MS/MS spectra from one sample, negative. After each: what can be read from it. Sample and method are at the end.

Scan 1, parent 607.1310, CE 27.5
59.014 : 385 C2H3O2-
71.014 : 287 C3H3O2-
78.959 : 68
115.004 : 590 C4H3O4-
123.045 : 120 C7H7O2-
133.015 : 999 C4H5O5-
152.996 : 77
212.084 : 175 C14H12O2-•
227.108 : 131 C15H15O2-
228.115 : 104 C15H16O2-•
313.108 : 169 C18H17O5-
331.119 : 660 C18H19O6-
375.109 : 406 C19H19O8-
491.119 : 121 C23H23O12-
Call: Best ion formula, uncertain: C27H27O16-.

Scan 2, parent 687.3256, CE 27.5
59.014 : 999 C2H3O2-
61.988 : 156
71.014 : 762 C3H3O2-
73.030 : 132 C3H5O2-
85.030 : 165 C4H5O2-
89.025 : 641 C3H5O3-
101.025 : 393 C4H5O3-
113.025 : 369 C5H5O3-
119.035 : 255 C4H7O4-
161.046 : 123 C6H9O5-
179.056 : 206 C6H11O6-
583.312 : 209 C30H47O11-
601.323 : 247 C30H49O12- (loss of C3H2O3)
611.215 : 142
Call: The ion is C33H51O15-.

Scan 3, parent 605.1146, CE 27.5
71.014 : 195 C3H3O2-
115.004 : 294 C4H3O4-
117.034 : 27
133.014 : 999 C4H5O5-
134.038 : 374 C8H6O2-•
135.046 : 196 C8H7O2-
149.061 : 46 C9H9O2-
178.028 : 27
179.035 : 237 C9H7O4-
180.038 : 20
193.051 : 679 C10H9O4-
194.054 : 46
295.046 : 38
309.062 : 37
Call: C27H25O16- fits the precursor and fragments; [M-H]- of C27H26O16. Structure not assigned.

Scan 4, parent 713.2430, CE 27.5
59.013 : 149 C2H3O2-
71.013 : 242 C3H3O2-
101.025 : 137 C4H5O3-
132.046 : 175 C8H6NO-
163.040 : 213 C9H7O3-
168.067 : 203 C8H10NO3-
237.103 : 207
311.104 : 237
313.119 : 151
637.227 : 147
681.217 : 999 C35H28F3N8O4- (loss of CH4O)
682.220 : 207
695.233 : 134 C36H30F3N8O4- (loss of H2O)
713.243 : 158 C36H32F3N8O5- precursor
Call: Level 4: C36H33F3N8O5 | [M-H]-.

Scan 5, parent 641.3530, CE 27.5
59.014 : 80 C2H3O2-
61.988 : 64
127.052 : 147 C5H7N2O2-
130.088 : 425 C6H12NO2-
166.062 : 144 C7H8N3O2-
184.073 : 243 C7H10N3O3-
185.166 : 112 C10H21N2O-
229.156 : 55 C11H21N2O3-
255.110 : 52
298.250 : 80 C16H32N3O2-
399.262 : 45
510.295 : 115 C24H40N5O7-
623.343 : 190 C29H47N6O9- (loss of H2O)
641.353 : 999 C29H49N6O10- precursor
Call: The ion is C29H49N6O10-. Class: Carboxylic acids and derivatives.

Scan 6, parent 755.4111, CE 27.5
59.014 : 667 C2H3O2-
71.014 : 457 C3H3O2-
73.030 : 128 C3H5O2-
83.014 : 99 C4H3O2-
85.030 : 238 C4H5O2-
89.024 : 102 C3H5O3-
101.025 : 313 C4H5O3-
113.025 : 214 C5H5O3-
134.038 : 112 C8H6O2-•
651.397 : 999 C32H59O13-
652.400 : 213
669.407 : 609 C32H61O14- (loss of C3H2O3)
670.411 : 133
711.421 : 342 C34H63O15- (loss of CO2)
Call: Likely formula C35H64O17 ([M-H]-, ion C35H63O17-).

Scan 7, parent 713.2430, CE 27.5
59.013 : 149 C2H3O2-
71.013 : 242 C3H3O2-
101.025 : 137 C4H5O3-
132.046 : 175 C8H6NO-
163.040 : 213 C9H7O3-
168.067 : 203 C8H10NO3-
237.103 : 207
311.104 : 237
313.119 : 151
637.227 : 147
681.217 : 999 C35H28F3N8O4- (loss of CH4O)
682.220 : 207
695.233 : 134 C36H30F3N8O4- (loss of H2O)
713.243 : 158 C36H32F3N8O5- precursor
Call: Formula C36H33F3N8O5 ([M-H]-), rings plus double bonds: 23. No structure assigned.

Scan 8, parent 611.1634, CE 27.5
71.014 : 74 C3H3O2-
72.993 : 22
115.004 : 312 C4H3O4-
133.015 : 999 C4H5O5-
134.018 : 27
134.037 : 18
135.045 : 255 C8H7O2-
136.048 : 10
179.035 : 265 C9H7O4-
180.038 : 18
295.048 : 46 C13H11O8-
306.078 : 11
Call: The ion is C27H31O16-.

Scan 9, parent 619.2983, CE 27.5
59.014 : 921 C2H3O2-
61.988 : 110
71.014 : 132 C3H3O2-
73.030 : 70 C3H5O2-
85.030 : 57 C4H5O2-
87.009 : 58 C3H3O3-
101.025 : 90 C4H5O3-
113.025 : 64 C5H5O3-
275.201 : 37
293.213 : 67 C18H29O3-
437.254 : 43 C24H37O7-
455.266 : 39
575.308 : 999 C28H47O12- (loss of CO2)
576.311 : 200
Call: The ion is C29H47O14-.

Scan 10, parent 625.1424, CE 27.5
151.004 : 42
164.012 : 21
199.040 : 24
201.020 : 70
203.035 : 41 C11H7O4-
227.035 : 45 C13H7O4-
231.030 : 54 C12H7O5-
243.030 : 28
255.030 : 30
271.025 : 583
272.028 : 51
299.020 : 999
300.023 : 91
625.141 : 43 C27H29O17- precursor
Call: Likely formula C27H30O17 ([M-H]-, ion C27H29O17-). Class: Flavonoids.

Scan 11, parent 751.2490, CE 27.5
59.014 : 284 C2H3O2-
71.014 : 191 C3H3O2-
89.024 : 52 C3H5O3-
101.025 : 56 C4H5O3-
113.025 : 78 C5H5O3-
115.004 : 326 C4H3O4-
119.050 : 230 C8H7O-
133.014 : 999 C4H5O5-
161.046 : 44 C6H9O5-
163.040 : 274 C9H7O3-
279.051 : 80 C13H11O7-
367.176 : 121 C19H27O7-
385.187 : 34
427.197 : 87 C21H31O9-
Call: Precursor ion composition C28H47O23-; no structure assigned.

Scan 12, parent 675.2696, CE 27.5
59.014 : 228 C2H3O2-
122.061 : 270 C7H8NO-
150.056 : 115 C8H8NO2-
152.072 : 375 C8H10NO2-
201.103 : 144 C12H13N2O-
229.098 : 195 C13H13N2O2-
301.120 : 167 C16H17N2O4-
319.130 : 766 C16H19N2O5-
557.241 : 147
599.251 : 737 C33H35N4O7- (loss of C2H4O3)
600.255 : 135
643.242 : 999 C34H35N4O9- (loss of CH4O)
644.246 : 225
675.269 : 405 C35H39N4O10- precursor
Call: The ion is C35H39N4O10-. Class: Tetrapyrroles and derivatives.

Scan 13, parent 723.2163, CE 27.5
57.034 : 958 C3H5O-
59.014 : 182 C2H3O2-
61.988 : 179
99.045 : 518 C5H7O2-
101.025 : 181 C4H5O3-
125.025 : 214 C6H5O3-
314.007 : 95
329.030 : 271 C16H9O8-
344.054 : 178 C17H12O8-•
359.077 : 269 C18H15O8-
387.072 : 298 C19H15O9-
402.095 : 166 C20H18O9-•
417.119 : 999 C21H21O9-
418.123 : 118
Call: The ion is C33H39O18-.

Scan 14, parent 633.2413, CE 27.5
59.014 : 999 C2H3O2-
71.014 : 422 C3H3O2-
73.030 : 517 C3H5O2-
83.014 : 146 C4H3O2-
85.030 : 60 C4H5O2-
89.025 : 131 C3H5O3-
101.025 : 482 C4H5O3-
113.025 : 230 C5H5O3-
119.035 : 78 C4H7O4-
131.035 : 57 C5H7O4-
143.035 : 69 C6H7O4-
149.046 : 115 C5H9O5-
161.046 : 181 C6H9O5-
277.144 : 60 C16H21O4-
Call: Likely formula C28H42O16 ([M-H]-, ion C28H41O16-).

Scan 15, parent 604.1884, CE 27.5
59.014 : 127 C2H3O2-
61.988 : 999
71.014 : 123 C3H3O2-
121.030 : 12
291.087 : 18
381.119 : 63 C18H21O9-
423.129 : 23
Call: Formula only (level 4): ion C25H34NO16-; adduct uncertain.

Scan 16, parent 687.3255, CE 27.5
59.014 : 999 C2H3O2-
61.988 : 156
71.014 : 705 C3H3O2-
80.051 : 128
85.030 : 137 C4H5O2-
89.025 : 693 C3H5O3-
101.025 : 386 C4H5O3-
113.025 : 375 C5H5O3-
119.035 : 282 C4H7O4-
161.046 : 146 C6H9O5-
179.056 : 219 C6H11O6-
267.114 : 116
611.216 : 176
655.206 : 174
Call: The ion is C33H51O15-.

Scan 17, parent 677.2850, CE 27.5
94.030 : 413 C5H4NO-
120.082 : 290 C8H10N-
122.061 : 444 C7H8NO-
138.056 : 195 C7H8NO2-
152.072 : 996 C8H10NO2-
279.114 : 382 C17H15N2O2-
488.183 : 206 C27H26N3O6-
520.208 : 520 C28H30N3O7-
585.236 : 249 C32H33N4O7- (loss of C3H8O3)
617.263 : 343 C33H37N4O8- (loss of C2H4O2)
627.247 : 387 C34H35N4O8- (loss of CH6O2)
645.257 : 999 C34H37N4O9- (loss of CH4O)
659.274 : 270 C35H39N4O9- (loss of H2O)
677.282 : 410 C35H41N4O10- precursor
Call: The ion is C35H41N4O10-. Class: Tetrapyrroles and derivatives.

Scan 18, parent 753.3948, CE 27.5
59.014 : 695 C2H3O2-
61.988 : 180
71.014 : 418 C3H3O2-
73.030 : 126 C3H5O2-
85.030 : 222 C4H5O2-
89.024 : 99 C3H5O3-
101.025 : 300 C4H5O3-
113.025 : 206 C5H5O3-
505.336 : 104
649.381 : 999 C32H57O13-
650.386 : 227
667.392 : 612 C32H59O14- (loss of C3H2O3)
668.395 : 122
709.404 : 254 C34H61O15- (loss of CO2)
Call: The ion is C35H61O17-.

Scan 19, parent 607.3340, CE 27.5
57.034 : 42 C3H5O-
59.014 : 751 C2H3O2-
61.988 : 42
71.014 : 199 C3H3O2-
73.030 : 59 C3H5O2-
85.030 : 114 C4H5O2-
101.025 : 114 C4H5O3-
113.025 : 96 C5H5O3-
201.150 : 38
359.280 : 101 C20H39O5-
503.322 : 999 C26H47O9-
504.325 : 143
521.333 : 292 C26H49O10- (loss of C3H2O3)
563.346 : 76 C28H51O11- (loss of CO2)
Call: Likely formula C29H52O13 ([M-H]-, ion C29H51O13-).

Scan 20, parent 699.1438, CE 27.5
59.014 : 17
88.988 : 40 C2HO4-
133.015 : 17
151.004 : 84
178.999 : 47
243.030 : 59 C13H7O5-
255.030 : 187
271.025 : 398
272.030 : 41
300.028 : 810 C15H8O7-•
301.035 : 362 C15H9O7-
302.038 : 22
609.148 : 999 C27H29O16- (loss of C2H2O4)
610.151 : 193
Call: Likely formula C28H30O18 ([M+HCOO]-, ion C29H31O20-). Class: Flavonoids.

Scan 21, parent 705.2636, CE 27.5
59.014 : 999 C2H3O2-
71.014 : 415 C3H3O2-
73.030 : 406 C3H5O2-
83.014 : 126 C4H3O2-
85.030 : 63 C4H5O2-
89.024 : 146 C3H5O3-
101.025 : 512 C4H5O3-
113.025 : 213 C5H5O3-
119.035 : 81 C4H7O4-
131.035 : 51 C5H7O4-
143.035 : 76 C6H7O4-
149.046 : 75 C5H9O5-
161.046 : 132 C6H9O5-
221.066 : 34
Call: The ion is C31H45O18-.

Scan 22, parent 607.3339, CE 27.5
59.014 : 784 C2H3O2-
71.014 : 179 C3H3O2-
73.029 : 66 C3H5O2-
85.030 : 104 C4H5O2-
101.024 : 97 C4H5O3-
113.025 : 87 C5H5O3-
155.108 : 49 C9H15O2-
201.150 : 52 C11H21O3-
359.280 : 155 C20H39O5-
503.322 : 999 C26H47O9-
504.326 : 169
521.333 : 306 C26H49O10- (loss of C3H2O3)
522.337 : 54
563.345 : 61 C28H51O11- (loss of CO2)
Call: Likely formula C29H52O13 ([M-H]-, ion C29H51O13-).

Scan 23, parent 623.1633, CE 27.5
151.004 : 53
199.040 : 70 C12H7O3-
227.035 : 63 C13H7O4-
243.030 : 312 C13H7O5-
255.030 : 100
257.046 : 63 C14H9O5-
270.017 : 66
271.025 : 392
285.040 : 124 C15H9O6-
299.020 : 675
300.025 : 121
314.043 : 777 C16H10O7-•
315.050 : 184 C16H11O7-
623.163 : 999 C28H31O16- precursor
Call: [M-H]- of C28H32O16: isorhamnetin-3-O-rutinoside, COc1cc(-c2oc3cc(O)cc(O)c3c(=O)c2OC2OC(COC3OC(C)C(O)C(O)C3O)C(O)C(O)C2O)ccc1O, or an isomer much like it. Class: Flavonoids.
Ranked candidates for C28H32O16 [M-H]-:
isorhamnetin-3-O-rutinoside, COc1cc(-c2oc3cc(O)cc(O)c3c(=O)c2OC2OC(COC3OC(C)C(O)C(O)C3O)C(O)C(O)C2O)ccc1O 49%
Isorhamnetin 3-O-neohesperidoside, COc1cc(-c2oc3cc(O)cc(O)c3c(=O)c2OC2OC(CO)C(O)C(O)C2OC2OC(C)C(O)C(O)C2O)ccc1O 8%
COc1cc(-c2oc3cc(O)cc(O)c3c(=O)c2OC2OC(CO)C(OC3OC(C)C(O)C(O)C3O)C(O)C2O)ccc1O 5%
something else 38%

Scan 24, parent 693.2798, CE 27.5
61.988 : 128
96.960 : 137
267.077 : 154 C15H11N2O3-
280.086 : 137 C16H12N2O3-•
281.093 : 249 C16H13N2O3-
295.109 : 314 C17H15N2O3-
296.116 : 232 C17H16N2O3-•
297.124 : 124 C17H17N2O3-
373.141 : 114 C19H21N2O6-
511.196 : 174
633.257 : 265 C33H37N4O9- (loss of C2H4O2)
675.270 : 999 C35H39N4O10- (loss of H2O)
676.272 : 260
693.279 : 389 C35H41N4O11- precursor
Call: The ion is C35H41N4O11-.

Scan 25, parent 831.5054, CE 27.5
57.944 : 63
71.014 : 73 C3H3O2-
78.959 : 749 O3P-
80.965 : 175
96.970 : 149 H2O4P-
122.976 : 140
133.901 : 66
152.996 : 189 C3H6O5P-
226.794 : 74
241.012 : 316 C6H10O8P-
255.232 : 522 C16H31O2-
277.217 : 366 C18H29O2-
393.791 : 69
831.505 : 999 C43H76O13P- precursor
Call: Level 3: PI 16:0_18:3 | C43H77O13P | [M-H]-. Double-bond positions are not determined.

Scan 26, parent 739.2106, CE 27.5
107.014 : 21
132.022 : 19
135.009 : 16
151.004 : 37
211.040 : 27 C13H7O3-
227.035 : 557 C13H7O4-
228.039 : 31
229.051 : 21 C13H9O4-
239.035 : 16
255.030 : 999
256.035 : 94
284.033 : 810 C15H8O6-•
285.039 : 138
739.211 : 784 C33H39O19- precursor
Call: Level 2: Clitorin | C33H40O19 | [M-H]- | CC1OC(OCC2OC(Oc3c(-c4ccc(O)cc4)oc4cc(O)cc(O)c4c3=O)C(OC3OC(C)C(O)C(O)C3O)C(O)C2O)C(O)C(O)C1O No standard was run, so an isomer is possible. Compound class: Phenylpropanoids and polyketides / Flavonoids. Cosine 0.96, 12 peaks.

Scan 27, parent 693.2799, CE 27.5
61.988 : 292
140.072 : 243 C7H10NO2-
280.085 : 288 C16H12N2O3-•
281.093 : 371 C16H13N2O3-
295.109 : 999 C17H15N2O3-
296.116 : 394 C14H18NO6-
303.135 : 415 C16H19N2O4-
327.135 : 245 C18H19N2O4-
371.125 : 282 C19H19N2O6-
601.231 : 290 C32H33N4O8- (loss of C3H8O3)
643.242 : 722 C34H35N4O9- (loss of CH6O2)
661.252 : 542 C34H37N4O10- (loss of CH4O)
675.269 : 623 C35H39N4O10- (loss of H2O)
693.278 : 291 C35H41N4O11- precursor
Call: The ion is C35H41N4O11-.

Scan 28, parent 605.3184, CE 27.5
59.014 : 857 C2H3O2-
61.988 : 16
71.014 : 87 C3H3O2-
73.030 : 32
83.014 : 23
85.030 : 54 C4H5O2-
101.025 : 66 C4H5O3-
113.025 : 40 C5H5O3-
279.234 : 15
357.264 : 24
441.284 : 25
519.317 : 22
561.329 : 999 C28H49O11- (loss of CO2)
562.332 : 171
Call: Likely formula C29H50O13 ([M-H]-, ion C29H49O13-). Class: Prenol lipids.

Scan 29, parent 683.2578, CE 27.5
59.014 : 999 C2H3O2-
71.014 : 699 C3H3O2-
89.025 : 940 C3H5O3-
101.025 : 396 C4H5O3-
113.025 : 266 C5H5O3-
119.035 : 378 C4H7O4-
133.014 : 105 C4H5O5-
143.035 : 106 C6H7O4-
161.046 : 140 C6H9O5-
163.040 : 109 C9H7O3-
179.056 : 488 C6H11O6-
341.140 : 197 C20H21O5-
521.203 : 859 C26H33O11-
522.206 : 141
Call: Likely formula C32H44O16 ([M-H]-, ion C32H43O16-).
Ranked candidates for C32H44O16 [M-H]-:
COc1cc(CC2COC(c3ccc(O)c(OC)c3)C2COC2OC(CO)C(O)C(O)C2OC2OC(CO)C(O)C(O)C2O)ccc1O 13%
COc1cc(CC2COC(c3ccc(O)c(OC)c3)C2COC2OC(COC3OC(CO)C(O)C(O)C3O)C(O)C(O)C2O)ccc1O (in silico) 9%
something else 78%

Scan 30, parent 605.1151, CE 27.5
70.037 : 20
71.014 : 176 C3H3O2-
115.004 : 307 C4H3O4-
117.035 : 28
133.015 : 999 C4H5O5-
134.038 : 333 C8H6O2-•
135.046 : 192 C8H7O2-
149.061 : 38
178.027 : 31
179.035 : 247 C9H7O4-
193.051 : 653 C10H9O4-
194.055 : 38
295.046 : 41 C13H11O8-
309.061 : 35
Call: Best formula C27H26O16 as [M-H]-; not identified further.

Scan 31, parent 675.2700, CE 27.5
108.082 : 176 C7H10N-
150.056 : 206 C8H8NO2-
190.051 : 142 C10H8NO3-
239.119 : 190 C15H15N2O-
253.062 : 129 C14H9N2O3-
283.109 : 999 C16H15N2O3-
309.088 : 180 C17H13N2O4-
359.125 : 142 C18H19N2O6-
615.247 : 177 C33H35N4O8- (loss of C2H4O2)
625.231 : 220 C34H33N4O8- (loss of CH6O2)
643.241 : 140 C34H35N4O9- (loss of CH4O)
657.258 : 685 C35H37N4O9- (loss of H2O)
658.261 : 157
675.269 : 584 C35H39N4O10- precursor
Call: The ion is C35H39N4O10-. Class: Tetrapyrroles and derivatives.

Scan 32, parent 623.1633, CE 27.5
151.004 : 37
199.040 : 40 C12H7O3-
227.035 : 47 C13H7O4-
243.030 : 243 C13H7O5-
255.030 : 165
271.025 : 433
272.030 : 65
285.040 : 65 C15H9O6-
299.020 : 424
300.027 : 407 C15H8O7-•
314.043 : 354 C16H10O7-•
315.051 : 999 C16H11O7-
316.055 : 97
623.163 : 931 C28H31O16- precursor
Call: [M-H]- of isorhamnetin-3-O-rutinoside (C28H32O16); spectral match. COc1cc(-c2oc3cc(O)cc(O)c3c(=O)c2OC2OC(COC3OC(C)C(O)C(O)C3O)C(O)C(O)C2O)ccc1O Ambiguous: COc1cc(-c2oc3cc(O)cc(O)c3c(=O)c2OCC2OC(OC3OC(C)C(O)C(O)C3O)C(O)C(O)C2O)ccc1O fits too. (Phenylpropanoids and polyketides / Flavonoids).

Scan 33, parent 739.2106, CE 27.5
59.014 : 105 C2H3O2-
161.025 : 190 C9H5O3-
189.019 : 205
216.006 : 148
227.035 : 398 C13H7O4-
253.098 : 143
255.030 : 730
283.109 : 115
284.033 : 999 C15H8O6-•
285.039 : 207
309.040 : 311 C17H9O6-
473.109 : 582 C23H21O11-
695.232 : 330
739.210 : 767 C33H39O19- precursor
Call: The ion is C33H39O19-.

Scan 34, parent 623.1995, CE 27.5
59.014 : 903 C2H3O2-
71.014 : 409 C3H3O2-
73.029 : 322 C3H5O2-
101.025 : 321 C4H5O3-
133.015 : 235 C4H5O5-
149.025 : 620 C8H5O3-
150.033 : 768 C8H6O3-•
164.048 : 217 C9H8O3-•
165.056 : 700 C9H9O3-
195.066 : 340 C10H11O4-
312.101 : 188 C18H16O5-•
327.124 : 999 C19H19O5-
531.187 : 173 C27H31O11- (loss of C2H4O4)
579.208 : 373 C28H35O13- (loss of CO2)
Call: The ion is C29H35O15-.

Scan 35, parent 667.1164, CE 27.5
57.035 : 52 C3H5O-
59.014 : 42 C2H3O2-
71.014 : 70 C3H3O2-
85.030 : 481 C4H5O2-
115.004 : 41 C4H3O4-
129.020 : 33
133.014 : 181 C4H5O5-
135.045 : 51 C8H7O2-
147.030 : 32
179.035 : 39
191.020 : 173 C6H7O7-
209.030 : 999 C6H9O8-
210.034 : 36
371.061 : 113 C15H15O11-
Call: Likely formula C28H28O19 ([M-H]-, ion C28H27O19-). Class: Organooxygen compounds.

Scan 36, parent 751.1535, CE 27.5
78.959 : 781 O3P-
96.970 : 999 H2O4P-
115.004 : 37
133.014 : 110 C4H5O5-
135.045 : 16
138.980 : 43 C2H4O5P-
179.035 : 25
199.001 : 65 C4H8O7P-
212.083 : 40 C12H10N3O-
213.017 : 84 C5H10O7P-
241.073 : 50
255.089 : 69
455.097 : 924
456.100 : 113
Call: Ion C23H36N4O22P-; neutral C23H37N4O22P, RDBE 8; structure open.

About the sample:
Study organism: Carica papaya
MS platform: Q Exactive
Dataset: Reference metabolome of Carica papaya, several tissues, redundant spectra removed
